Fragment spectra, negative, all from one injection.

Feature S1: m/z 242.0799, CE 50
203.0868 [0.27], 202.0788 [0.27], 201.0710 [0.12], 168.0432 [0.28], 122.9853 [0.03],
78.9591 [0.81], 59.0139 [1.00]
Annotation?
Ion formula probably C7H17NO6P-. It comes off at 6.1 min.
Peak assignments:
- 59.0139 = C2H3O2- loss of C5H14NO4P
- 78.9591 = O3P- loss of C7H17NO3
- 168.0432 = C4H11NO4P- loss of C3H6O2

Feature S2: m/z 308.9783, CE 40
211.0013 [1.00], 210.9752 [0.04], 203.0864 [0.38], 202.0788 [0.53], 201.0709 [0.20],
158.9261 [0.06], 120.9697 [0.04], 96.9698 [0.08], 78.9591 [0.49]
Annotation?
C5H11O11P2-; most likely C5H12O11P2 as [M-H]-. No structure assigned. It comes off at 6.2 min.
Peak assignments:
- 78.9591 = O3P-
- 96.9698 = H2O4P-
- 211.0013 = C5H8O7P- loss of H3PO4
Candidates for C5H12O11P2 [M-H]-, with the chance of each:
- Ribose 1,5-bisphosphate, O=P(O)(O)OCC1OC(OP(=O)(O)O)C(O)C1O 0.32
- ribose 1-diphosphate, O=P(O)(O)OP(=O)(O)OC1OC(CO)C(O)C1O 0.09
- O=P(O)(O)OC1OC(CO)C(O)C1OP(=O)(O)O 0.06
- ribofuranose-2,5-bisphosphate, O=P(O)(O)OCC1OC(O)C(OP(=O)(O)O)C1O 0.04
- not listed 0.49

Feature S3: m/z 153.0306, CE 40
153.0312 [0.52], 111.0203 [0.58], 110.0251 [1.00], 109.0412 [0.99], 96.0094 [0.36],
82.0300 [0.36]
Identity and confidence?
C6H5N2O3-; most likely C6H6N2O3 as [M-H]-. No structure assigned. It comes off at 6.0 min.
Peak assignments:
- 82.0300 = C4H4NO- loss of C2HNO2
- 96.0094 = C4H2NO2- loss of C2H3NO
- 109.0412 = C5H5N2O- loss of CO2
- 110.0251 = C5H4NO2- loss of HNCO
- 111.0203 = C4H3N2O2- loss of C2H2O
- 153.0312 = precursor

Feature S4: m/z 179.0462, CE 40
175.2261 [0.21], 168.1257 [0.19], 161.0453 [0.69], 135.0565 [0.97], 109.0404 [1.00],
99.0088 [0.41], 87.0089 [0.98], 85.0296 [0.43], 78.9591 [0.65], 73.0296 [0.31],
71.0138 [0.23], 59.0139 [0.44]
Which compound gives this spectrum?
Ion formula C8H7N2O3-; adduct and structure open. It comes off at 6.6 min.
Peak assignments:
- 59.0139 = C2H3O2- loss of C6H4N2O
- 71.0138 = C3H3O2- loss of C5H4N2O
- 85.0296 = C4H5O2- loss of C4H2N2O
- 87.0089 = C3H3O3- loss of C5H4N2
- 99.0088 = C4H3O3- loss of C4H4N2
- 109.0404 = C5H5N2O- loss of C3H2O2
- 135.0565 = C7H7N2O- loss of CO2

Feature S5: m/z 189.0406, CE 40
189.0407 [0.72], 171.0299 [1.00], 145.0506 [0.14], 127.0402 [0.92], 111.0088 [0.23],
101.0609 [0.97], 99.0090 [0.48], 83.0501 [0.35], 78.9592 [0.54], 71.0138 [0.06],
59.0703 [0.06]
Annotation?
C7H9O6-; most likely C7H10O6 as [M-H]-. No structure assigned. Class: Carboxylic acids and derivatives. It comes off at 6.7 min.
Peak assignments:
- 71.0138 = C3H3O2- loss of C4H6O4
- 83.0501 = C5H7O- loss of C2H2O5
- 99.0090 = C4H3O3- loss of C3H6O3
- 101.0609 = C5H9O2- loss of C2O4
- 111.0088 = C5H3O3- loss of C2H6O3
- 127.0402 = C6H7O3- loss of CH2O3
- 145.0506 = C6H9O4- loss of CO2
- 171.0299 = C7H7O5- loss of H2O
- 189.0407 = precursor
Candidates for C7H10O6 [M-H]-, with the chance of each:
- 3-carboxyadipic acid, O=C(O)CCC(CC(=O)O)C(=O)O 0.48
- 3-(carboxymethyl)pentanedioic acid, O=C(O)CC(CC(=O)O)CC(=O)O 0.03
- not listed 0.49

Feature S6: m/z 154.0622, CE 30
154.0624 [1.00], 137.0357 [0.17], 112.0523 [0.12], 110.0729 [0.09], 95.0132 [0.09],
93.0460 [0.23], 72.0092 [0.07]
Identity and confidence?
Ion formula C6H8N3O2-; adduct and structure open. Class: Carboxylic acids and derivatives. It comes off at 6.5 min.
Peak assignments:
- 72.0092 = C2H2NO2- loss of C4H6N2
- 93.0460 = C5H5N2- loss of CH3NO2
- 95.0132 = C5H3O2- loss of CH5N3
- 110.0729 = C5H8N3- loss of CO2
- 112.0523 = C4H6N3O- loss of C2H2O
- 137.0357 = C6H5N2O2- loss of NH3
- 154.0624 = precursor

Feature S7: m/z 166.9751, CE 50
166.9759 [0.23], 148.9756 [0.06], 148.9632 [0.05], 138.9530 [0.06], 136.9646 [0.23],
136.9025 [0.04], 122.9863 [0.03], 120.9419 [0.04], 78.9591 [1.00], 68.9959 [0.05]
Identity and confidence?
Ion formula C3H4O6P-; adduct and structure open. It comes off at 6.2 min.
Peak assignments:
- 78.9591 = O3P- loss of C3H4O3
- 136.9646 = C2H2O5P- loss of CH2O
- 166.9759 = precursor

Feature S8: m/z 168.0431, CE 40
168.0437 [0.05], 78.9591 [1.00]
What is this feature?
C4H11NO4P-; most likely C4H12NO4P as [M-H]-. No structure assigned. It comes off at 6.3 min.
Peak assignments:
- 78.9591 = O3P- loss of C4H11NO
- 168.0437 = precursor
Candidates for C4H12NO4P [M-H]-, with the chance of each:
- Demanyl phosphate, CN(C)CCOP(=O)(O)O 0.16
- not listed 0.84

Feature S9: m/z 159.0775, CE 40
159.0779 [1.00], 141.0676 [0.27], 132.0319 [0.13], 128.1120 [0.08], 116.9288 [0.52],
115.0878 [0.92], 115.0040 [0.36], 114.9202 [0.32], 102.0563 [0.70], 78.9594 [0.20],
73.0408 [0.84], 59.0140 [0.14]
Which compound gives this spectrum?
Ion formula C6H11N2O3-; adduct and structure open. Possibly formed in the source. It comes off at 6.0 min.
Peak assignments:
- 59.0140 = C2H3O2- loss of C4H8N2O
- 73.0408 = C2H5N2O- loss of C4H6O2
- 102.0563 = C4H8NO2- loss of C2H3NO
- 115.0878 = C5H11N2O- loss of CO2
- 141.0676 = C6H9N2O2- loss of H2O
- 159.0779 = precursor

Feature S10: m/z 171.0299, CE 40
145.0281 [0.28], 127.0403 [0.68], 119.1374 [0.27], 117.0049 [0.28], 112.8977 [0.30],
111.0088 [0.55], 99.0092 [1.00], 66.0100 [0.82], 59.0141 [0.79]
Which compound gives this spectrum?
Ion formula C7H7O5-; adduct and structure open. It comes off at 6.7 min.
Peak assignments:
- 59.0141 = C2H3O2- loss of C5H4O3
- 99.0092 = C4H3O3- loss of C3H4O2
- 111.0088 = C5H3O3- loss of C2H4O2
- 127.0403 = C6H7O3- loss of CO2

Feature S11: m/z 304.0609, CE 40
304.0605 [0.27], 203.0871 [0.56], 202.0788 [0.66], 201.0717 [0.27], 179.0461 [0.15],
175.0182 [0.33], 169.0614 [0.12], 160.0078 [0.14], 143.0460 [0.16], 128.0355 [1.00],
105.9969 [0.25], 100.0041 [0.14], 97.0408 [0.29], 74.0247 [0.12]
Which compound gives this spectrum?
C10H14N3O6S-; most likely C10H15N3O6S as [M-H]-. No structure assigned. Class: Carboxylic acids and derivatives. It comes off at 6.6 min.
Peak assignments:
- 74.0247 = C2H4NO2-
- 97.0408 = C4H5N2O-
- 100.0041 = C3H2NO3-
- 105.9969 = C2H4NO2S- loss of C8H10N2O4
- 128.0355 = C5H6NO3- loss of C5H8N2O3S
- 143.0460 = C5H7N2O3- loss of C5H7NO3S
- 160.0078 = C5H6NO3S- loss of C5H8N2O3
- 169.0614 = C7H9N2O3- loss of C3H5NO3S
- 175.0182 = C5H7N2O3S- loss of C5H7NO3
- 179.0461 = C8H7N2O3- loss of C2H7NO3S
- 304.0605 = precursor

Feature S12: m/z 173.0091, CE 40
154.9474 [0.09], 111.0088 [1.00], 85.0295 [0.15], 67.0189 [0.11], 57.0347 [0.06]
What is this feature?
Ion formula C6H5O6-; adduct and structure open. Class: Carboxylic acids and derivatives. It comes off at 6.6 min.
Peak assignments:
- 57.0347 = C3H5O- loss of C3O5
- 67.0189 = C4H3O- loss of C2H2O5
- 85.0295 = C4H5O2- loss of C2O4
- 111.0088 = C5H3O3- loss of CH2O3

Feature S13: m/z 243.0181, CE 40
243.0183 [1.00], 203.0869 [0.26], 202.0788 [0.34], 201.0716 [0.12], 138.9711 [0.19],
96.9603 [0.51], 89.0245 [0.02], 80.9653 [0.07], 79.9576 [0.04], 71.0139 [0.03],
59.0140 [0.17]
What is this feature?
C6H11O8S-; most likely C6H12O8S as [M-H]-. No structure assigned. It comes off at 6.2 min.
Peak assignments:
- 59.0140 = C2H3O2- loss of C4H8O6S
- 71.0139 = C3H3O2- loss of C3H8O6S
- 80.9653 = HO3S- loss of C6H10O5
- 96.9603 = HO4S- loss of C6H10O4
- 138.9711 = C2H3O5S- loss of C4H8O3
- 243.0183 = precursor
Candidates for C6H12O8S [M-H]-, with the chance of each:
- CC1OC(O)C(OS(=O)(=O)O)C(O)C1O (in silico) 0.05
- 2,3,4,5-tetrahydroxy-6-methyloxane-2-sulfonic acid, CC1OC(O)(S(=O)(=O)O)C(O)C(O)C1O 0.05
- CC(O)C(O)C(O)C(C=O)OS(=O)(=O)O (in silico) 0.03
- not listed 0.87

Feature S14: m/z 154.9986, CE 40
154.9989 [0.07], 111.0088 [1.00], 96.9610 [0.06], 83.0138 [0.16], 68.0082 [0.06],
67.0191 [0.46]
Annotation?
C6H3O5-; most likely C6H4O5 as [M-H]-. No structure assigned. It comes off at 6.7 min.
Peak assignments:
- 67.0191 = C4H3O- loss of C2O4
- 83.0138 = C4H3O2- loss of C2O3
- 111.0088 = C5H3O3- loss of CO2
- 154.9989 = precursor
Candidates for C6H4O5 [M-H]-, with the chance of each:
- 2,5-Furandicarboxylic acid, O=C(O)c1ccc(C(=O)O)o1 0.27
- 2-hydroxy-6-oxopyran-4-carboxylic acid, O=C(O)c1cc(O)oc(=O)c1 0.21
- 2,6-dioxo-3H-pyran-3-carboxylic acid, O=C1C=CC(C(=O)O)C(=O)O1 0.07
- 2-(2,5-dioxofuran-3-yl)acetic acid, O=C(O)CC1=CC(=O)OC1=O 0.07
- not listed 0.38

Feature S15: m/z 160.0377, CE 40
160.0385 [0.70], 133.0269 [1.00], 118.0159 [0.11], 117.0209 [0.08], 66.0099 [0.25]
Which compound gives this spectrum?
C5H2N7-; most likely C5H3N7 as [M-H]-. No structure assigned. It comes off at 6.8 min.
Candidates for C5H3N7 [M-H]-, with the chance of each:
- N#CNc1nc(N)nc(C#N)n1 (in silico) 0.13
- [4-(cyanoamino)-1,3,5-triazin-2-yl]cyanamide, N#CNc1ncnc(NC#N)n1 0.06
- N#Cc1nnc2ncnn2c1N 0.04
- N#Cc1nc(-n2cnnc2)n[nH]1 (in silico) 0.03
- not listed 0.74

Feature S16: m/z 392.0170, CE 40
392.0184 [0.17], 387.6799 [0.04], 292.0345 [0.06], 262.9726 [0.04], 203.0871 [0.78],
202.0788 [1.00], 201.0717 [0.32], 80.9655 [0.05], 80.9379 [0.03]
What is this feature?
Best formula C16H12FN3O4S2 as [M-H]-; not identified further. It comes off at 6.4 min.
Peak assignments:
- 80.9655 = HO3S-
- 392.0184 = precursor

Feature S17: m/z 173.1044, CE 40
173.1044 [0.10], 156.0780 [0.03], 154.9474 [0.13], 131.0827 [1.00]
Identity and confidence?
Arginine, NC(N)=NCCCC(N)C(=O)O; C6H14N4O2, [M-H]-. No standard was run. Class: Carboxylic acids and derivatives. It comes off at 7.1 min.
Peak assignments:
- 131.0827 = C5H11N2O2- loss of CH2N2
- 173.1044 = precursor
Candidates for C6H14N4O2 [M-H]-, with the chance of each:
- Arginine, NC(N)=NCCCC(N)C(=O)O 0.92
- not listed 0.08

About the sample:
Instrument: Thermo Orbitrap Exploris 120
Run type: pooled QC
This injection: material: Tumor cells; chromatography: HILIC; Atlantis Premier BEH Z-HILIC Column (2.1 × 100 mm, 1.7 μm)
Data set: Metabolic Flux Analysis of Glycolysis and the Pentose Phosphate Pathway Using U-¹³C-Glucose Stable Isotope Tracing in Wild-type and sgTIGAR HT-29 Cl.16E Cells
